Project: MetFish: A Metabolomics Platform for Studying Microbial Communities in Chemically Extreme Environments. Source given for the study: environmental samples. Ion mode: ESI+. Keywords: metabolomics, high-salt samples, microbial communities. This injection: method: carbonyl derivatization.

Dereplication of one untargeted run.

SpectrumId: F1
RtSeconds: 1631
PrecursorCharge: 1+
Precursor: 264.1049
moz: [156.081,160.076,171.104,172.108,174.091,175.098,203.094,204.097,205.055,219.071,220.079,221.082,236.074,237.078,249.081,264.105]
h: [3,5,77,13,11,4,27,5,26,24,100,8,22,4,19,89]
ann: [null,"C10H10NO+",null,null,null,null,null,null,null,null,"C12H14NOS+",null,"C12H14NO2S+",null,null,"C14H18NO2S+ precursor"]
ID: Ion C14H18NO2S+, likely [M+H]+ of C14H17NO2S; structure open. Likely class: Naphthalenes. Estimated probability 0.95.

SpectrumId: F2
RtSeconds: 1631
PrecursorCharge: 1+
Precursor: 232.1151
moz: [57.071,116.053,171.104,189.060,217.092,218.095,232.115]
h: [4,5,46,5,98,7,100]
ann: ["C4H9+","C5H10NS+",null,null,null,null,"C14H18NS+ precursor"]
ID: Ion C14H18NS+, likely [M+H]+ of C14H17NS; structure open. Estimated probability 0.92.

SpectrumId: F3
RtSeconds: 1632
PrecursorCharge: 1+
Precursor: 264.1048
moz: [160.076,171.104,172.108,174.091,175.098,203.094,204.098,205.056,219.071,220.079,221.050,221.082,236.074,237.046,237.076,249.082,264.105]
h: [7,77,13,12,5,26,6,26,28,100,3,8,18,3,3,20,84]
ann: ["C10H10NO+",null,null,null,null,null,null,null,null,"C12H14NOS+",null,null,"C12H14NO2S+",null,null,null,"C14H18NO2S+ precursor"]
ID: Ion C14H18NO2S+, likely [M+H]+ of C14H17NO2S; structure open. Likely class: Naphthalenes. Estimated probability 0.97.
Structure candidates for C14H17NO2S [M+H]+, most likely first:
ethyl (R)-5-(dimethylamino)naphthalene-1-sulfinate, CCOS(=O)c1cccc2c(N(C)C)cccc12 (11%)
5-ethylsulfonyl-N,N-dimethylnaphthalen-1-amine, CCS(=O)(=O)c1cccc2c(N(C)C)cccc12 (6%)
not listed (83%)

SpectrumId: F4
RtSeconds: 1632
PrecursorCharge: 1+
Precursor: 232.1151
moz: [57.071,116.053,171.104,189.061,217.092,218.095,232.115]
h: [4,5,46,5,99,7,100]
ann: [null,"C5H10NS+",null,null,null,null,"C14H18NS+ precursor"]
ID: Ion C14H18NS+, likely [M+H]+ of C14H17NS; structure open. Estimated probability 0.92.

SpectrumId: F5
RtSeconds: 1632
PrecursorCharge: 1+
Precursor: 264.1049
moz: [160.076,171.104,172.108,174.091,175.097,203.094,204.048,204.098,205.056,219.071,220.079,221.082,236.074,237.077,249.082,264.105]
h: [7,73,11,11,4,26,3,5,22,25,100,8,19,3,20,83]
ann: ["C10H10NO+",null,null,null,null,null,null,null,null,null,"C12H14NOS+",null,"C12H14NO2S+",null,null,"C14H18NO2S+ precursor"]
ID: Ion C14H18NO2S+, likely [M+H]+ of C14H17NO2S; structure open. Likely class: Naphthalenes. Estimated probability 0.97.
Structure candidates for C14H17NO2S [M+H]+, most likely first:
ethyl (R)-5-(dimethylamino)naphthalene-1-sulfinate, CCOS(=O)c1cccc2c(N(C)C)cccc12 (11%)
5-ethylsulfonyl-N,N-dimethylnaphthalen-1-amine, CCS(=O)(=O)c1cccc2c(N(C)C)cccc12 (6%)
not listed (83%)

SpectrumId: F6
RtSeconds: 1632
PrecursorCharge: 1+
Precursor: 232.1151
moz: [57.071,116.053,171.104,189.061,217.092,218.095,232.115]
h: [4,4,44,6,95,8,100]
ann: [null,"C5H10NS+",null,null,null,null,"C14H18NS+ precursor"]
ID: Ion C14H18NS+, likely [M+H]+ of C14H17NS; structure open. Estimated probability 0.92.

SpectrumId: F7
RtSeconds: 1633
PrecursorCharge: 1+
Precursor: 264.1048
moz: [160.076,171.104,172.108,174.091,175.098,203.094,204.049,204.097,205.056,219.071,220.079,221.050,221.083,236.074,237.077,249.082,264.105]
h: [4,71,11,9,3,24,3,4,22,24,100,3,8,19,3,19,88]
ann: ["C10H10NO+",null,null,null,null,null,null,null,null,null,"C12H14NOS+",null,null,"C12H14NO2S+",null,null,"C14H18NO2S+ precursor"]
ID: Ion C14H18NO2S+, likely [M+H]+ of C14H17NO2S; structure open. Likely class: Naphthalenes. Estimated probability 0.94.

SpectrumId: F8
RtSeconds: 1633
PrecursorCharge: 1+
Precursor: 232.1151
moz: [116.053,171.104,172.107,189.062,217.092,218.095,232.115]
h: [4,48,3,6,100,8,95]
ann: ["C5H10NS+",null,null,null,null,null,"C14H18NS+ precursor"]
ID: Ion C14H18NS+, likely [M+H]+ of C14H17NS; structure open. Estimated probability 0.92.

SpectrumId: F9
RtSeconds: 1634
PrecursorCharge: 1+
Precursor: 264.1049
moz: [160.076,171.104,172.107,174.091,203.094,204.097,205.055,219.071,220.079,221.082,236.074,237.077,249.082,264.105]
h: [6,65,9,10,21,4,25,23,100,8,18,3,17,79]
ann: ["C10H10NO+",null,null,null,null,null,null,null,"C12H14NOS+",null,"C12H14NO2S+",null,null,"C14H18NO2S+ precursor"]
ID: Ion C14H18NO2S+, likely [M+H]+ of C14H17NO2S; structure open. Likely class: Naphthalenes. Estimated probability 0.97.
Structure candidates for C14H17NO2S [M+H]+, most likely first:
ethyl (R)-5-(dimethylamino)naphthalene-1-sulfinate, CCOS(=O)c1cccc2c(N(C)C)cccc12 (11%)
5-ethylsulfonyl-N,N-dimethylnaphthalen-1-amine, CCS(=O)(=O)c1cccc2c(N(C)C)cccc12 (6%)
not listed (83%)

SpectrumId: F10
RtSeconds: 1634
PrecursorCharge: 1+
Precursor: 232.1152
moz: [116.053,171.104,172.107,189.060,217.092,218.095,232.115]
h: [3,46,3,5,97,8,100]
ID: Ion C14H18NS+, likely [M+H]+ of C14H17NS; structure open. Estimated probability 0.92.

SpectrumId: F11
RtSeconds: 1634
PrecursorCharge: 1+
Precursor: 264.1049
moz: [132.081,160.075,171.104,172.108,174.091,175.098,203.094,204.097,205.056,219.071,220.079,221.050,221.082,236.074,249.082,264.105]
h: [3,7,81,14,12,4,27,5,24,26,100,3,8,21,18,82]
ann: [null,"C10H10NO+",null,null,null,null,null,null,null,null,"C12H14NOS+",null,null,"C12H14NO2S+",null,"C14H18NO2S+ precursor"]
ID: Ion C14H18NO2S+, likely [M+H]+ of C14H17NO2S; structure open. Likely class: Naphthalenes. Estimated probability 0.94.

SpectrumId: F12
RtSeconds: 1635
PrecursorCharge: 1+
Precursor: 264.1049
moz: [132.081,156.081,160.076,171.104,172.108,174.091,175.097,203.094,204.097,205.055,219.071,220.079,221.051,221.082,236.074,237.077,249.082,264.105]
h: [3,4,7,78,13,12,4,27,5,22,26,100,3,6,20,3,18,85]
ann: [null,null,"C10H10NO+",null,null,null,null,null,null,null,null,"C12H14NOS+",null,null,"C12H14NO2S+",null,null,"C14H18NO2S+ precursor"]
ID: Ion C14H18NO2S+, likely [M+H]+ of C14H17NO2S; structure open. Likely class: Naphthalenes. Estimated probability 0.97.
Structure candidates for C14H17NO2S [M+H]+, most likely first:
ethyl (R)-5-(dimethylamino)naphthalene-1-sulfinate, CCOS(=O)c1cccc2c(N(C)C)cccc12 (11%)
5-ethylsulfonyl-N,N-dimethylnaphthalen-1-amine, CCS(=O)(=O)c1cccc2c(N(C)C)cccc12 (6%)
not listed (83%)

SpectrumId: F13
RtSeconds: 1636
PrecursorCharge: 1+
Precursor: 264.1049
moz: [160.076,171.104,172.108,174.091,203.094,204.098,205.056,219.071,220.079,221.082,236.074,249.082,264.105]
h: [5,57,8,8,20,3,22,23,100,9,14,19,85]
ann: ["C10H10NO+",null,null,null,null,null,null,null,"C12H14NOS+",null,"C12H14NO2S+",null,"C14H18NO2S+ precursor"]
ID: Ion C14H18NO2S+, likely [M+H]+ of C14H17NO2S; structure open. Likely class: Naphthalenes. Estimated probability 0.97.
Structure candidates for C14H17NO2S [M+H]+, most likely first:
ethyl (R)-5-(dimethylamino)naphthalene-1-sulfinate, CCOS(=O)c1cccc2c(N(C)C)cccc12 (11%)
5-ethylsulfonyl-N,N-dimethylnaphthalen-1-amine, CCS(=O)(=O)c1cccc2c(N(C)C)cccc12 (6%)
not listed (83%)

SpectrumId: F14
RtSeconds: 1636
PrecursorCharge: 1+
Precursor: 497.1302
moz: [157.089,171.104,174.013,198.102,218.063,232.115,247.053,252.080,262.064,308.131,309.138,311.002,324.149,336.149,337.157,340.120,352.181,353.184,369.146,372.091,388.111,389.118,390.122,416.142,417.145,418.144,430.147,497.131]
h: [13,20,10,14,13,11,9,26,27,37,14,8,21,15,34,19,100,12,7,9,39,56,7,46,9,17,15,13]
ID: No confident match or formula.

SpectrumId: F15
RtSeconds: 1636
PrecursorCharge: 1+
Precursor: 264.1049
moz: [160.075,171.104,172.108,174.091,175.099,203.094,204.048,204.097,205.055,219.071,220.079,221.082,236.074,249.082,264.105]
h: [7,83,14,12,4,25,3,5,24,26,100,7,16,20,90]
ann: ["C10H10NO+",null,null,null,null,null,null,null,null,null,"C12H14NOS+",null,"C12H14NO2S+",null,"C14H18NO2S+ precursor"]
ID: Ion C14H18NO2S+, likely [M+H]+ of C14H17NO2S; structure open. Likely class: Naphthalenes. Estimated probability 0.94.

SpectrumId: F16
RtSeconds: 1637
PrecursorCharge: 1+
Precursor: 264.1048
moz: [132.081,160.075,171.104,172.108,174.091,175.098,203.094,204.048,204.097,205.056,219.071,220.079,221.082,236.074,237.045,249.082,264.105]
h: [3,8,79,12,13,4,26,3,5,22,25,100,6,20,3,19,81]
ann: [null,"C10H10NO+",null,null,null,null,null,null,null,null,null,"C12H14NOS+",null,"C12H14NO2S+",null,null,"C14H18NO2S+ precursor"]
ID: Ion C14H18NO2S+, likely [M+H]+ of C14H17NO2S; structure open. Likely class: Naphthalenes. Estimated probability 0.94.

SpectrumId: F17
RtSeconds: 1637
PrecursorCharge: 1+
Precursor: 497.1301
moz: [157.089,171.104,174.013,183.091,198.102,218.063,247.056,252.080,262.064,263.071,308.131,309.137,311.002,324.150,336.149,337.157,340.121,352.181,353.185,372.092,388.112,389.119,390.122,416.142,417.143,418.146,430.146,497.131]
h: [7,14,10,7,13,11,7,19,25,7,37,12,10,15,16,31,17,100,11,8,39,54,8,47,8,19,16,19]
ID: Unknown.

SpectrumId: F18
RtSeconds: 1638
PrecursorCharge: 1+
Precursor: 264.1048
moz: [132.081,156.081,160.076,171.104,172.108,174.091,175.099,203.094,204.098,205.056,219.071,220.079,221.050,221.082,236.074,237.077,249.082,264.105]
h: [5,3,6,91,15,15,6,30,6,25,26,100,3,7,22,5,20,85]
ann: ["C9H10N+",null,"C10H10NO+",null,null,null,null,null,null,null,null,"C12H14NOS+",null,null,"C12H14NO2S+",null,null,"C14H18NO2S+ precursor"]
ID: Ion C14H18NO2S+, likely [M+H]+ of C14H17NO2S; structure open. Likely class: Naphthalenes. Estimated probability 0.97.
Structure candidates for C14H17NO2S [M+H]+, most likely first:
ethyl (R)-5-(dimethylamino)naphthalene-1-sulfinate, CCOS(=O)c1cccc2c(N(C)C)cccc12 (11%)
5-ethylsulfonyl-N,N-dimethylnaphthalen-1-amine, CCS(=O)(=O)c1cccc2c(N(C)C)cccc12 (6%)
not listed (83%)

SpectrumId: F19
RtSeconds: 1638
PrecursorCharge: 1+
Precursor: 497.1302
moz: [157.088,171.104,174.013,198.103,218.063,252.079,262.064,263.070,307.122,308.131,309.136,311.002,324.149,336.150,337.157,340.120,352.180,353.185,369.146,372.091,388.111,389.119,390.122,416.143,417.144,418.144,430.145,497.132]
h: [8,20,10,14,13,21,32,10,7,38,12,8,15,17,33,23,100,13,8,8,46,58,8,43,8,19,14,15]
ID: Unassigned.

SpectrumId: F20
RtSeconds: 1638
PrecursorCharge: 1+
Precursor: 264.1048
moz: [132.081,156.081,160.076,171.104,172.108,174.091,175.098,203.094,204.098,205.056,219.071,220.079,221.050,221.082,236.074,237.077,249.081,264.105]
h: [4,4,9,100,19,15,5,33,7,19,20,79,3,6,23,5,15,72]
ann: [null,null,"C10H10NO+",null,null,null,null,null,null,null,null,"C12H14NOS+",null,null,"C12H14NO2S+",null,null,"C14H18NO2S+ precursor"]
ID: Ion C14H18NO2S+, likely [M+H]+ of C14H17NO2S; structure open. Likely class: Naphthalenes. Estimated probability 0.97.
Structure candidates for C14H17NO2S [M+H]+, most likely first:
ethyl (R)-5-(dimethylamino)naphthalene-1-sulfinate, CCOS(=O)c1cccc2c(N(C)C)cccc12 (11%)
5-ethylsulfonyl-N,N-dimethylnaphthalen-1-amine, CCS(=O)(=O)c1cccc2c(N(C)C)cccc12 (6%)
not listed (83%)

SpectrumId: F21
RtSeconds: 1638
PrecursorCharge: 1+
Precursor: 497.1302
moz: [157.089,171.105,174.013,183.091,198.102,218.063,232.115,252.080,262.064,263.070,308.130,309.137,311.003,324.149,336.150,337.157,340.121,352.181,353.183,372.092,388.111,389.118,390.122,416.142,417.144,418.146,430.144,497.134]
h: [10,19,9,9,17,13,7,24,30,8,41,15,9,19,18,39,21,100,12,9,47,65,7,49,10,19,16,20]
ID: No confident match or formula.

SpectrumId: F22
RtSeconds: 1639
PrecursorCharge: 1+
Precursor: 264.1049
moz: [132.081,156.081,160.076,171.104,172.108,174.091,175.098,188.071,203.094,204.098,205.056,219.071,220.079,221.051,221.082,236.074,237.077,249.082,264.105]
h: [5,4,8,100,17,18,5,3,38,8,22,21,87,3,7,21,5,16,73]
ann: ["C9H10N+","C11H10N+","C10H10NO+",null,null,null,null,null,null,null,null,null,"C12H14NOS+",null,null,"C12H14NO2S+",null,null,"C14H18NO2S+ precursor"]
ID: Ion C14H18NO2S+, likely [M+H]+ of C14H17NO2S; structure open. Likely class: Naphthalenes. Estimated probability 0.93.
